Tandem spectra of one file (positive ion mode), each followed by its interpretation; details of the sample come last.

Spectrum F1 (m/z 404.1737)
67.0548	4	C5H7+
69.0342	26	C4H5O+
69.0705	3	C5H9+
76.0223	5	C2H6NS+
83.0497	4	C5H7O+
85.0290	5	C4H5O2+
86.0064	18	C3H4NS+
88.0399	3	C3H6NO2+
93.0703	3	C7H9+
97.0110	12	C5H5S+
97.0651	3	C6H9O+
109.1016	6	C8H13+
111.0445	4	C6H7O2+
129.0546	5	C6H9O3+
132.0114	46	C4H6NO2S+
137.0962	4	C9H13O+
154.1225	8	C9H16NO+
169.0677	4	C9H13OS+
177.0733	5	C11H13S+
195.0835	9	C11H15OS+
212.1104	39	C11H18NOS+
230.1208	22	C11H20NO2S+
258.1157	36	C12H20NO3S+
300.1796	6
326.1955	3
358.1682	9	C17H28NO5S+ (CH2O2 lost)
387.1463	6
404.1735	100	C18H30NO7S+ precursor
Identity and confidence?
Formula only (level 4): ion C18H30NO7S+; adduct uncertain. RT = 3.1 min

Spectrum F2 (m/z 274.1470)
85.0107	2
86.0063	4	C3H4NS+
93.0703	5	C7H9+
95.0856	3
97.0106	2
112.1124	4
127.0575	4
132.0114	30	C4H6NO2S+
133.1009	3
170.0998	7	C9H16NS+
170.1540	4
173.0631	26	C8H13O2S+
216.1052	100	C10H18NO2S+ (C3H6O lost)
228.1419	7	C12H22NOS+ (CH2O2 lost)
257.1202	5	C13H21O3S+ (NH3 lost)
274.1471	21	C13H24NO3S+ precursor
What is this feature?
C13H24NO3S+; most likely C13H23NO3S as [M+H]+. No structure assigned. RT = 3.2 min

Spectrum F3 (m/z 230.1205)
56.0503	8	C3H6N+
56.9655	5
57.0707	3
58.9958	4
67.0548	8	C5H7+
73.0113	8	C3H5S+
79.0549	9	C6H7+
81.0704	29	C6H9+
83.0861	3
85.0112	9	C4H5S+
86.0065	29	C3H4NS+
87.0271	4	C4H7S+
88.0397	3
107.0858	16	C8H11+
109.1014	6	C8H13+
115.0579	8	C6H11S+
126.1280	25	C8H16N+
130.1668	3
131.0165	8	C5H7O2S+ (C6H13N lost)
132.0115	100	C4H6NO2S+ (C7H14 lost)
141.0729	5	C8H13S+ (C3H7NO2 lost)
184.1159	13	C10H18NS+ (CH2O2 lost)
187.0789	67	C9H15O2S+ (C2H5N lost)
207.0329	14
225.0433	7
230.1207	85	C11H20NO2S+ precursor
Annotation?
The ion is C11H20NO2S+. RT = 3.7 min

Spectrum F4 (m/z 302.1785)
81.0705	2
85.0289	12	C4H5O2+
86.0064	7	C3H4NS+
87.0268	4
95.0858	5	C7H11+
121.1016	2
132.0115	44	C4H6NO2S+
140.1433	4
155.0890	3
198.1313	7	C11H20NS+
201.0546	13
201.0944	26	C10H17O2S+
244.1364	100	C12H22NO2S+ (C3H6O lost)
256.1725	2
302.1780	7	C15H28NO3S+ precursor
Which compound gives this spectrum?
C15H28NO3S+; most likely C15H27NO3S as [M+H]+. No structure assigned. Class: Carboxylic acids and derivatives. RT = 4.1 min

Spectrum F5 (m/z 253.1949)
67.0549	2	C5H7+
69.0705	2	C5H9+
81.0705	5	C6H9+
83.0859	2	C6H11+
91.0547	2	C7H7+
93.0702	2	C7H9+
95.0858	3	C7H11+
105.0701	3	C8H9+
109.1016	2	C8H13+
121.1013	2	C9H13+
131.0853	2	C10H11+
133.1012	2	C10H13+
143.0858	4	C11H11+
145.1014	5	C11H13+
147.1168	3	C11H15+
149.1328	2	C11H17+
155.0856	3	C12H11+ (C7H14 lost)
157.1011	10	C12H13+ (C7H12 lost)
159.1167	3	C12H15+ (C7H10 lost)
169.1013	3	C13H13+ (C6H12 lost)
171.1169	7	C13H15+ (C6H10 lost)
183.1168	8	C14H15+ (C5H10 lost)
185.1322	3	C14H17+ (C5H8 lost)
187.1476	2	C14H19+ (C5H6 lost)
197.1324	36	C15H17+ (C4H8 lost)
211.1484	5	C16H19+ (C3H6 lost)
225.1640	3	C17H21+ (C2H4 lost)
253.1951	100	C19H25+ precursor
Best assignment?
The ion is C19H25+. RT = 4.2 min

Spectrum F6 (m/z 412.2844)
76.0399	87	C2H6NO2+
81.0704	66	C6H9+
85.0654	14	C5H9O+
93.0704	35	C7H9+
95.0859	22	C7H11+
105.0702	17	C8H9+
107.0859	42	C8H11+
131.0856	25	C10H11+
133.1015	19	C10H13+
145.1011	22	C11H13+
147.1167	24	C11H15+
157.1008	22	C12H13+
158.0814	32	C7H12NO3+
159.1168	43	C12H15+
161.1322	21	C12H17+
171.1171	16	C13H15+
185.1325	20	C14H17+
199.1481	35	C15H19+
209.1325	60	C16H17+
211.1479	28	C16H19+
213.1635	34	C16H21+
223.1481	17	C17H19+
225.1631	14
227.1431	53	C16H19O+
237.1632	15
319.2420	88	C24H31+ (C2H7NO3 lost)
337.2527	100	C24H33O+ (C2H5NO2 lost)
412.2849	72	C26H38NO3+ precursor
What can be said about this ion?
The ion is C26H38NO3+. Class: Steroids and steroid derivatives. RT = 4.4 min

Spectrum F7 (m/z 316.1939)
67.0550	3
86.0064	8	C3H4NS+
87.0269	4
109.1015	3
132.0114	44	C4H6NO2S+
154.1588	4
212.1464	8	C12H22NS+
215.1100	26	C11H19O2S+
258.1521	100	C13H24NO2S+ (C3H6O lost)
270.1876	3
316.1936	9	C16H30NO3S+ precursor
What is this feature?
C16H30NO3S+; most likely C16H29NO3S as [M+H]+. No structure assigned. Class: Carboxylic acids and derivatives. RT = 4.4 min

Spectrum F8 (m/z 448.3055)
76.0399	36	C2H6NO2+
81.0703	6	C6H9+
95.0859	6	C7H11+
107.0858	7	C8H11+
121.1011	6	C9H13+
133.1018	8	C10H13+
135.1165	7	C10H15+
145.1014	7	C11H13+
157.1015	8	C12H13+
158.0809	21	C7H12NO3+
159.1166	11	C12H15+
161.1326	6	C12H17+
171.1177	6	C13H15+
185.1327	7	C14H17+
187.1481	6	C14H19+
199.1477	14	C15H19+
209.1321	28	C16H17+
211.1483	11	C16H19+
213.1637	18	C16H21+
223.1477	8	C17H19+
225.1636	11	C17H21+
227.1428	20	C16H19O+
227.1782	19
229.1579	6
319.2409	35
337.2524	74	C24H33O+
412.2845	100	C26H38NO3+ (2 H2O lost)
430.2926	14
Identity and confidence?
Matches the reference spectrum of glycocholic acid. Formula C26H43NO6, ion [M+H-H2O]+, structure CC(CCC(=O)NCC(=O)O)C1CCC2C3C(O)CC4CC(O)CCC4(C)C3CC(O)C12C. Stereochemistry is not determined. RT = 4.5 min

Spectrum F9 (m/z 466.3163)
76.0400	12	C2H6NO2+
95.0862	5	C7H11+
117.8912	4
133.1009	5	C10H13+
139.1541	3
145.1008	5	C11H13+
157.1015	5	C12H13+
158.0812	7	C7H12NO3+
187.1496	5
199.1482	5	C15H19+
209.1334	11	C16H17+
211.1475	5
225.1642	6	C17H21+
227.1427	11	C16H19O+
255.1738	5
302.2480	61	C20H32NO+
319.2421	18	C24H31+
320.2581	11	C20H34NO2+
337.2512	25
355.2639	7	C24H35O2+
406.1747	6
412.2840	41	C26H38NO3+ (3 H2O lost)
415.4075	4
430.2944	8
466.3157	100	C26H44NO6+ precursor
Which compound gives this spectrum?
glycocholic acid, CC(CCC(=O)NCC(=O)O)C1CCC2C3C(O)CC4CC(O)CCC4(C)C3CC(O)C12C or a close isomer (C26H43NO6, [M+H]+). RT = 4.5 min.
Chance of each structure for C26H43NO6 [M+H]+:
- glycocholic acid, CC(CCC(=O)NCC(=O)O)C1CCC2C3C(O)CC4CC(O)CCC4(C)C3CC(O)C12C: 0.44
- CC(CCC(=O)NCC(=O)O)C1CCC2C3(O)CCC4CC(O)CCC4(C)C3CC(O)C12C: 0.11
- glycohyocholic acid, CC(CCC(=O)NCC(=O)O)C1CCC2C3C(O)C(O)C4CC(O)CCC4(C)C3CCC12C: 0.07
- CC(CCC(=O)NCC(=O)O)C1CCC2C3CC(O)C4CC(O)CCC4(C)C3CC(O)C12C: 0.05
- CC(CCC(=O)O)C1CCC2C3C(O)CC4CC(OC(=O)CN)CCC4(C)C3CC(O)C12C: 0.04
- other: 0.29

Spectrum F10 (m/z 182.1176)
68.0502	5	C4H6N+
69.0706	4
80.0501	86	C5H6N+
94.0656	16	C6H8N+ (C4H8O2 lost)
126.0551	18	C6H8NO2+ (C4H8 lost)
136.1121	100	C9H14N+ (CH2O2 lost)
182.1175	45	C10H16NO2+ precursor
Annotation?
C10H16NO2+; most likely C10H15NO2 as [M+H]+. No structure assigned. Class: Carboxylic acids and derivatives. RT = 4.6 min.
Chance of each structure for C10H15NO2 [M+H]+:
- 4-methyl-2-(1h-pyrrol-1-yl)pentanoic acid, CC(C)CC(C(=O)O)n1cccc1: 0.24
- 3-methyl-2-pyrrol-1-ylpentanoic acid, CCC(C)C(C(=O)O)n1cccc1: 0.06
- other: 0.70

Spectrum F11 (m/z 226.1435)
69.0340	3
71.0497	7	C4H7O+
79.0548	2
81.0704	2
83.0861	2
91.0547	74	C7H7+
95.0494	2
105.0701	3	C8H9+
124.0760	2
138.0548	7	C7H8NO2+ (C5H12O lost)
138.0912	2
139.0754	2
143.0702	3	C7H11O3+ (C5H9N lost)
148.0755	5	C9H10NO+ (C3H10O2 lost)
149.0596	4	C9H9O2+ (C3H11NO lost)
152.0707	7	C8H10NO2+ (C4H10O lost)
156.1019	5	C8H14NO2+ (C4H6O lost)
162.0073	3
163.1117	6	C11H15O+ (CH5NO2 lost)
166.0862	4	C9H12NO2+ (C3H8O lost)
167.0702	33	C9H11O3+ (C3H9N lost)
180.1379	3
181.1012	6
181.1221	19	C11H17O2+ (CH3NO lost)
199.1325	4	C11H19O3+ (HCN lost)
208.1332	29	C12H18NO2+ (H2O lost)
209.1173	6	C12H17O3+ (NH3 lost)
226.1435	100	C12H20NO3+ precursor
Which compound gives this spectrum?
C12H20NO3+; most likely C12H19NO3 as [M+H]+. No structure assigned. RT = 5.1 min

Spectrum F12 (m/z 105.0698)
53.0394	1	C4H5+ (C4H4 lost)
64.0189	1
77.0392	1
79.0548	21	C6H7+ (C2H2 lost)
95.0496	7
103.0546	12
105.0702	100	C8H9+ precursor
Identity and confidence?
The ion is C8H9+. RT = 5.1 min

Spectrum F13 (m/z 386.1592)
198.0917	6	C13H12NO+
199.0989	1
212.1072	2	C14H14NO+
224.1084	1
226.0861	14	C14H12NO2+
239.0958	1
240.1016	1
253.1100	1
264.1018	1
266.0804	2
267.0888	7	C16H13NO3+•
268.0973	2	C16H14NO3+
268.1697	5	C18H22NO+
278.1548	1
281.1045	2
296.1646	15	C19H22NO2+ (C2H2O4 lost)
324.1591	39	C20H22NO3+ (CH2O3 lost)
342.1700	20	C20H24NO4+ (CO2 lost)
368.1505	5	C21H22NO5+ (H2O lost)
386.1596	100	C21H24NO6+ precursor
What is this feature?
C21H24NO6+; most likely C21H23NO6 as [M+H]+. No structure assigned. RT = 5.6 min

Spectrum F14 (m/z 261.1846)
67.0549	4	C5H7+
79.0547	3	C6H7+
81.0704	7	C6H9+
83.0863	4	C6H11+
91.0547	6	C7H7+
93.0703	10	C7H9+
95.0859	7	C7H11+
105.0702	13	C8H9+
107.0859	9	C8H11+
109.1013	3	C8H13+
111.0811	3	C7H11O+
119.0857	14	C9H11+
121.1014	6	C9H13+
131.0856	6	C10H11+
133.1012	13	C10H13+
135.0804	6	C9H11O+
135.1167	3	C10H15+
145.1011	11	C11H13+
147.1168	5	C11H15+
149.0961	7	C10H13O+
159.1168	5	C12H15+
161.0958	2	C11H13O+
169.1013	3
183.1166	3	C14H15+ (C3H10O2 lost)
215.1795	5	C16H23+ (CH2O2 lost)
225.1634	11	C17H21+ (2 H2O lost)
243.1748	14	C17H23O+ (H2O lost)
261.1848	100	C17H25O2+ precursor
Annotation?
The ion is C17H25O2+. RT = 5.6 min

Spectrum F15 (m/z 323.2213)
55.0550	20	C4H7+
57.0707	17	C4H9+
67.0549	100	C5H7+
69.0705	36	C5H9+
79.0547	23	C6H7+
81.0704	75	C6H9+
83.0497	42	C5H7O+
87.0445	34	C4H7O2+
91.0547	44	C7H7+
93.0704	33	C7H9+
95.0860	64	C7H11+
97.0651	20	C6H9O+
101.0603	16	C5H9O2+
105.0701	34	C8H9+
107.0860	23	C8H11+
109.1016	36	C8H13+
115.0392	17	C5H7O3+
119.0857	58	C9H11+
121.1014	19	C9H13+
133.1012	67	C10H13+
147.0806	16	C10H11O+
147.1163	18	C11H15+
161.0961	32	C11H13O+
195.1746	19	C13H23O+
231.2102	24
259.2053	19	C18H27O+ (CH2O2 + H2O lost)
277.2164	35	C18H29O2+ (CH2O2 lost)
323.2199	20	C19H31O4+ precursor
Which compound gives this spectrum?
The ion is C19H31O4+. RT = 5.7 min

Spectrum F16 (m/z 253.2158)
55.0550	20	C4H7+
57.0707	9	C4H9+
67.0549	37	C5H7+
69.0706	47	C5H9+
71.0498	15	C4H7O+
79.0549	10	C6H7+
81.0705	75	C6H9+
83.0861	46	C6H11+
85.0655	6	C5H9O+
93.0703	19	C7H9+
95.0860	100	C7H11+
97.1017	27	C7H13+
105.0702	6
107.0858	17	C8H11+
109.1015	55	C8H13+
111.1171	13	C8H15+
121.1013	31	C9H13+
123.1170	22	C9H15+
133.1013	7
135.1169	53	C10H15+
137.1325	9	C10H17+
147.1168	8
149.1323	5	C11H17+
161.1324	8
207.2109	7
217.1949	14
235.2061	13	C16H27O+ (H2O lost)
253.2162	46	C16H29O2+ precursor
What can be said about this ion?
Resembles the [M+H-H2O]+ spectrum of FA 16:1 (m/z 237.2213); the precursor differs by +O. That gives C16H29O2+. Most simply an extra oxygen (hydroxylated or oxidized form), position undetermined. The scaffold is a hypothesis. RT = 6.3 min

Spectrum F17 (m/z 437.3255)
67.0550	26	C5H7+
69.0706	36	C5H9+
79.0549	20	C6H7+
81.0705	56	C6H9+
83.0862	100	C6H11+
93.0704	40	C7H9+
95.0860	53	C7H11+
107.0858	35	C8H11+
109.1014	49	C8H13+
111.0806	40	C7H11O+
119.0857	25	C9H11+
121.1012	28	C9H13+
123.1173	24	C9H15+
133.1013	46	C10H13+
135.1170	27	C10H15+
151.1120	32	C10H15O+
161.1324	20	C12H17+
175.0965	42	C8H15O4+
251.2007	21	C16H27O2+
263.2368	36	C18H31O+
291.2318	19	C19H31O2+
383.2927	24
384.3258	21
385.3097	24
401.3043	20
402.3350	23
419.3131	19
437.3262	20	C26H45O5+ precursor
Best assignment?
The ion is C26H45O5+. RT = 6.4 min

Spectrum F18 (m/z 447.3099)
95.0858	3
99.0444	6	C5H7O2+
105.0703	3
107.0858	3
109.1013	3
121.1013	4
131.0853	2
133.1012	4
135.1168	4
145.1010	4	C11H13+
147.1169	13	C11H15+
159.1168	8	C12H15+
161.1326	15	C12H17+
173.1321	7	C13H17+
199.1478	2
213.1640	3
255.1830	2
255.2106	81	C19H27+
273.2210	100	C19H29O+
401.3022	3
411.2868	5
447.3107	21	C27H43O5+ precursor
Annotation?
The ion is C27H43O5+. Class: Steroids and steroid derivatives. RT = 6.6 min

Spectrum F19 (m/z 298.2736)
55.0549	25	C4H7+
57.0706	82	C4H9+
67.0549	37	C5H7+
69.0705	60	C5H9+
71.0862	89	C5H11+
81.0704	100	C6H9+
83.0860	88	C6H11+
85.1017	50	C6H13+
93.0703	22	C7H9+
95.0860	100	C7H11+
97.1016	67	C7H13+
109.1015	60	C8H13+
111.1172	36	C8H15+
119.0857	22	C9H11+
121.1013	19	C9H13+
123.1168	36	C9H15+
133.1012	34	C10H13+
137.1324	20	C10H17+
147.1170	20	C11H15+
155.1431	56	C10H19O+
158.1900	31	C10H24N+
161.1322	21	C12H17+
175.1481	19
186.2217	26	C12H28N+
245.2262	56	C18H29+ (2 H2O + NH3 lost)
263.2371	48	C18H31O+ (H2O + NH3 lost)
281.2471	25	C18H33O2+ (NH3 lost)
298.2769	29	C18H36NO2+ precursor
What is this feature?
The ion is C18H36NO2+. RT = 6.6 min

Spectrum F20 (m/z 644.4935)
73.0655	2	C4H9O+
87.0445	7	C4H7O2+
89.0602	100	C4H9O2+
107.0706	3	C4H11O3+
133.0859	70	C6H13O3+
177.1121	18	C8H17O4+
221.1385	3	C10H21O5+
283.1741	2
459.2805	11	C20H43O11+
Identity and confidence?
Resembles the [M+NH4]+ spectrum of Polidocanol (CCCCCCCCCCCCOCCOCCOCCOCCOCCOCCOCCOCCOCCO, m/z 600.4681); the precursor differs by +C2H4O. Likely C32H66O11, observed as [M+NH4]+. The scaffold is a hypothesis. RT = 6.9 min

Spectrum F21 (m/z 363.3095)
57.0707	3
63.0889	3
67.0549	5	C5H7+
81.0705	9	C6H9+
83.0862	3
89.0602	100
93.0701	3
95.0859	6	C7H11+
97.0650	4
97.1015	3
107.0707	7	C4H11O3+
109.1018	4	C8H13+
121.1013	6	C9H13+
125.0598	8	C7H9O2+
133.0860	45
133.1230	3
151.0965	9	C6H15O4+
166.9653	3
177.1119	7
195.1227	53	C8H19O5+
321.2406	4
322.2436	16
334.3370	4
345.2802	4
361.2329	4
Identity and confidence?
C20H43O5+; most likely C20H42O5 as [M+H]+. No structure assigned. Class: Organooxygen compounds. RT = 7.0 min.
Chance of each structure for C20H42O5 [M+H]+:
- 3,6,9,12-Tetraoxatetracosan-1-ol, CCCCCCCCCCCCOCCOCCOCCOCCO: 0.30
- 2-[2-[2-(2-dodecan-2-yloxyethoxy)ethoxy]ethoxy]ethanol, CCCCCCCCCCC(C)OCCOCCOCCOCCO: 0.08
- other: 0.62

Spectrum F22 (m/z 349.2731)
67.0549	10	C5H7+
69.0705	11	C5H9+
81.0704	17	C6H9+
83.0861	9	C6H11+
93.0706	11	C7H9+
95.0860	17	C7H11+
107.0860	10	C8H11+
109.0651	10	C7H9O+
109.1015	10	C8H13+
121.0651	7	C8H9O+
121.1014	10	C9H13+
133.1013	8	C10H13+
135.1169	11	C10H15+
145.1009	9	C11H13+
149.1324	7	C11H17+
159.1169	7	C12H15+
163.1115	9	C11H15O+
177.1275	10	C12H17O+
191.1795	7	C14H23+
215.1802	9	C16H23+
233.1898	17	C16H25O+
247.2054	7	C17H27O+
285.2571	8
289.2510	9
303.2672	16
313.2525	30	C22H33O+ (2 H2O lost)
331.2629	100	C22H35O2+ (H2O lost)
349.2727	38	C22H37O3+ precursor
Identity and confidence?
The ion is C22H37O3+. RT = 7.0 min.
Chance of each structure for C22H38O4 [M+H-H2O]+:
- 7-[2-(3-hydroxydec-1-enyl)-5-oxocyclopentyl]heptanoic acid, CCCCCCCC(O)C=CC1CCC(=O)C1CCCCCCC(=O)O: 0.12
- CCCCCC(O)C=CC1CCC(=O)C1CCCCC(C)(C)CC(=O)O: 0.08
- other: 0.80

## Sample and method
Source: Homo sapiens
Acquired on: Q Exactive
Extract: methanol-water (4:1)
Clinical group: healthy
Material: blood plasma
Method: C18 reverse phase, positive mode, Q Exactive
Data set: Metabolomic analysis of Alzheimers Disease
